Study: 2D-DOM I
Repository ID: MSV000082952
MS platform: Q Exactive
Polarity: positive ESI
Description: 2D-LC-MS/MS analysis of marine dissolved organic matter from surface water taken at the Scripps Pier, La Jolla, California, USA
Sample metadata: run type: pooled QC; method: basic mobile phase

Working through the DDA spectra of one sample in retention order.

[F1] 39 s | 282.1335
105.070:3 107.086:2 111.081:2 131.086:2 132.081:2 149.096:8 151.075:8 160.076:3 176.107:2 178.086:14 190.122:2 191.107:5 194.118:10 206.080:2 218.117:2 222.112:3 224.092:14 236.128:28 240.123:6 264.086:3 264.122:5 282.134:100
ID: Assigned ions: 236.128 C13H18NO3+, 178.086 C10H12NO2+. Likely formula C14H19NO5 ([M+H]+, ion C14H20NO5+). Likely class: Carboxylic acids and derivatives. (p = 0.96).
Possible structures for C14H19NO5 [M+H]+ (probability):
CC(=O)C=CC=C(C)C1CNC(C(=O)O)C1CC(=O)O (in silico) (22%)
not listed (78%)

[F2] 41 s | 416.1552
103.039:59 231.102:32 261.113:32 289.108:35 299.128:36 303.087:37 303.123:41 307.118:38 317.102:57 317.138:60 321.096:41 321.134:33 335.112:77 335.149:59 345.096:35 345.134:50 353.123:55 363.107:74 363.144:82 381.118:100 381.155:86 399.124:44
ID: Main product ions: 381.118 C18H21O9+, 335.112 C17H19O7+, 317.102 C17H17O6+, 307.118 C16H19O6+, 303.123 C17H19O5+, 103.039 C4H7O3+. Likely formula C18H22O10 ([M+NH4]+, ion C18H26NO10+). (p = 0.95)

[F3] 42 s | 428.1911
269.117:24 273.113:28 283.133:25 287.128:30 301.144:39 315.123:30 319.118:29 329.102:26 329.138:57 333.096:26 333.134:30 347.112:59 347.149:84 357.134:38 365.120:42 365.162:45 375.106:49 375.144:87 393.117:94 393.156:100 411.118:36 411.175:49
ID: Peaks explained: 393.156 C20H25O8+, 375.144 C20H23O7+, 347.149 C19H23O6+, 329.138 C19H21O5+. Likely formula C20H26O9 ([M+NH4]+, ion C20H30NO9+). (p = 0.96)

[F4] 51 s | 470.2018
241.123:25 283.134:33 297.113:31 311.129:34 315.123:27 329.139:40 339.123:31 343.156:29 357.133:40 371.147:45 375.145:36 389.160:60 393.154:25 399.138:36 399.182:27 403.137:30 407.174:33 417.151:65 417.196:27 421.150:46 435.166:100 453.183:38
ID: Peaks explained: 435.166 C22H27O9+, 421.150 C21H25O9+, 389.160 C21H25O7+, 357.133 C20H21O6+. Likely formula C22H28O10 ([M+NH4]+, ion C22H32NO10+). (p = 0.92)

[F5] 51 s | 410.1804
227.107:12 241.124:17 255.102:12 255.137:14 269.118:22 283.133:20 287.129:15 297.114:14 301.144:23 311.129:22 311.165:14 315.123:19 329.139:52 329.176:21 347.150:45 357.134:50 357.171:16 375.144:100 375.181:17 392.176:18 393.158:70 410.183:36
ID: Likely formula C20H24O8 ([M+NH4]+, ion C20H28NO8+). (p = 0.96)

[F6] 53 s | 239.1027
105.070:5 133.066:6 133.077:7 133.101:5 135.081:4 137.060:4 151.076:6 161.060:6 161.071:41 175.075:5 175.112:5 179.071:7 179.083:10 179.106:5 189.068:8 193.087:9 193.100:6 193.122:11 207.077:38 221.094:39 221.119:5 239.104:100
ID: Main product ions: 207.077 C10H11N2O3+, 161.071 C9H9N2O+. Likely formula C11H14N2O4 ([M+H]+, ion C11H15N2O4+). (p = 0.96).
Possible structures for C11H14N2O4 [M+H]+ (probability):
3-[5-(3-methoxy-3-oxopropyl)pyrazin-2-yl]propanoic acid, COC(=O)CCc1cnc(CCC(=O)O)cn1 (17%)
not listed (83%)

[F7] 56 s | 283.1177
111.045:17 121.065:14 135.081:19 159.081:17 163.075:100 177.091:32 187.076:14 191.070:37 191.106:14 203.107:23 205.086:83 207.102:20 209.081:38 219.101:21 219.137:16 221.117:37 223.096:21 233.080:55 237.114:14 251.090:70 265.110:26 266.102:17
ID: Fragments: 221.117 C13H17O3+, 209.081 C11H13O4+, 205.086 C12H13O3+, 163.075 C10H11O2+. Ion formula C14H19O6+; adduct and structure open. (p = 1.00)

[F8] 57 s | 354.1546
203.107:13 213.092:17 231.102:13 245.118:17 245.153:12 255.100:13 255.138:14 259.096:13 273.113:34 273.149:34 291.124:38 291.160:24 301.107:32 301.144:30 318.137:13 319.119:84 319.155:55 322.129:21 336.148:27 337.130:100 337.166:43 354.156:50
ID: Fragment formulas: 337.130 C17H21O7+, 319.119 C17H19O6+. Ion formula C17H24NO7+; adduct and structure open. (p = 1.00)

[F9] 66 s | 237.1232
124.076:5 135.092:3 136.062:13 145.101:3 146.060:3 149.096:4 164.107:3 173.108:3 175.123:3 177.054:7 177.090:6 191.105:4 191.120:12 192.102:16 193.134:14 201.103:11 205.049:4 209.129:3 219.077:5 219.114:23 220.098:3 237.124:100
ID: Ion formula C12H17N2O3+; adduct and structure open. (p = 0.98)

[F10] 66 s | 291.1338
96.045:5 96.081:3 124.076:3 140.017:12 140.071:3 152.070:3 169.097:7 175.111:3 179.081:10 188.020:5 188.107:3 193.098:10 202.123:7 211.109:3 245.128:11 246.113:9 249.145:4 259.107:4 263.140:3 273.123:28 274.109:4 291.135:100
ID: Fragment formulas: 273.123 C15H17N2O3+, 193.098 C10H13N2O2+. Ion formula C15H19N2O4+; adduct and structure open. (p = 0.95)

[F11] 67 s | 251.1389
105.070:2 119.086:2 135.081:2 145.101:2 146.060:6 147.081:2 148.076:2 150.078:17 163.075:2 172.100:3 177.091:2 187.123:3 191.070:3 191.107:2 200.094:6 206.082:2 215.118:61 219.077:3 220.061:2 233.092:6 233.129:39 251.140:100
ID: Main product ions: 233.129 C13H17N2O2+, 215.118 C13H15N2O+, 191.070 C11H11O3+, 187.123 C12H15N2+, 146.060 C9H8NO+. Ion formula C13H19N2O3+; adduct and structure open. (p = 0.99)

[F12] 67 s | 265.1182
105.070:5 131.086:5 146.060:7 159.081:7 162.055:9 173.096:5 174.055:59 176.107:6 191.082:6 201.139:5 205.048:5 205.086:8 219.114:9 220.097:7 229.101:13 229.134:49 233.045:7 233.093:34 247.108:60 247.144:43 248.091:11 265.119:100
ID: Main product ions: 247.108 C13H15N2O3+, 233.093 C12H13N2O3+, 174.055 C10H8NO2+, 162.055 C9H8NO2+. Ion formula C13H17N2O4+; adduct and structure open. (p = 0.96)

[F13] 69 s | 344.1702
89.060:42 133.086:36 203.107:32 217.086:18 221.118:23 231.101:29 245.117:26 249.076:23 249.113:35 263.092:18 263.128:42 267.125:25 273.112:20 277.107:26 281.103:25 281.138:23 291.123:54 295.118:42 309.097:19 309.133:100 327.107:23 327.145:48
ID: Likely formula C16H22O7 ([M+NH4]+, ion C16H26NO7+). (p = 0.96)

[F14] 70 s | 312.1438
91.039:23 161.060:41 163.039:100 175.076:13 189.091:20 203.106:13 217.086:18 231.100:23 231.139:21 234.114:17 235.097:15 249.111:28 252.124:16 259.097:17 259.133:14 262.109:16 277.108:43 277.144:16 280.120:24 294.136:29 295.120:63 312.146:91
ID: Ion formula C15H22NO6+; adduct and structure open. (p = 1.00)

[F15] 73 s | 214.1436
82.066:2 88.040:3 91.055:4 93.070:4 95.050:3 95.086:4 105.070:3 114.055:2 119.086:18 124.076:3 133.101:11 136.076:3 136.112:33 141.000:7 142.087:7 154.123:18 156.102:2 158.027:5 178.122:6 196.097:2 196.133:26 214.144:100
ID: Ion formula C11H20NO3+; adduct and structure open. (p = 1.00)

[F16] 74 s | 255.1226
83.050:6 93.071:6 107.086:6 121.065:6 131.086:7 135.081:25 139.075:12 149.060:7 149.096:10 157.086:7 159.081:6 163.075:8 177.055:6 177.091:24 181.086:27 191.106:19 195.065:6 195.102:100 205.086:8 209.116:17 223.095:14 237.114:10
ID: Likely formula C13H18O5 ([M+H]+, ion C13H19O5+). (p = 0.89)

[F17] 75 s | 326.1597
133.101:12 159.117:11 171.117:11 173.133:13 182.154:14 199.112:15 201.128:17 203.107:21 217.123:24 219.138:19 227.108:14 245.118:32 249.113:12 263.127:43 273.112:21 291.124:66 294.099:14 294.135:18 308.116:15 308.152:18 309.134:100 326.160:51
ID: Fragments: 309.134 C16H21O6+, 291.124 C16H19O5+, 245.118 C15H17O3+. Likely formula C16H20O6 ([M+NH4]+, ion C16H24NO6+). (p = 0.95)

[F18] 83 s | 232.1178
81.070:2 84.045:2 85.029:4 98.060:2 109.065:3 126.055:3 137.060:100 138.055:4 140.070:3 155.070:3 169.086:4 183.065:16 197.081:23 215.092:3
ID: Main product ions: 197.081 C10H13O4+, 183.065 C9H11O4+, 169.086 C9H13O3+, 137.060 C8H9O2+. Likely formula C10H14O5 ([M+NH4]+, ion C10H18NO5+). (p = 0.96)

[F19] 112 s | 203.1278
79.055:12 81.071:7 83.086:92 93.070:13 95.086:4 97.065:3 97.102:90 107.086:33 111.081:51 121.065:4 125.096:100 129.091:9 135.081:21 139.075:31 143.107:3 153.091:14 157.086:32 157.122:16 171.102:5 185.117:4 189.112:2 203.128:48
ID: Assigned ions: 135.081 C9H11O+, 125.096 C8H13O+, 111.081 C7H11O+, 107.086 C8H11+, 97.102 C7H13+, 83.086 C6H11+. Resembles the [M+H]+ spectrum of Azelaic acid (O=C(O)CCCCCCCC(=O)O, m/z 189.1121); the precursor differs by +CH2. Ion C10H19O4+, neutral C10H18O4. The link is tentative.

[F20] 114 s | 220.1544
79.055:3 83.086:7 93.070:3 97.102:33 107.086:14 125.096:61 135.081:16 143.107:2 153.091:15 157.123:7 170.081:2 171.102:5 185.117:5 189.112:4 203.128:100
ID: Fragment formulas: 203.128 C10H19O4+, 153.091 C9H13O2+, 135.081 C9H11O+, 125.096 C8H13O+, 107.086 C8H11+, 97.102 C7H13+. Likely formula C10H18O4 ([M+NH4]+, ion C10H22NO4+). (p = 0.98).
Possible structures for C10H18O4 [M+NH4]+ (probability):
COC(=O)CCCCCCCC(=O)O (23%)
Sebacic acid, O=C(O)CCCCCCCCC(=O)O (21%)
not listed (56%)
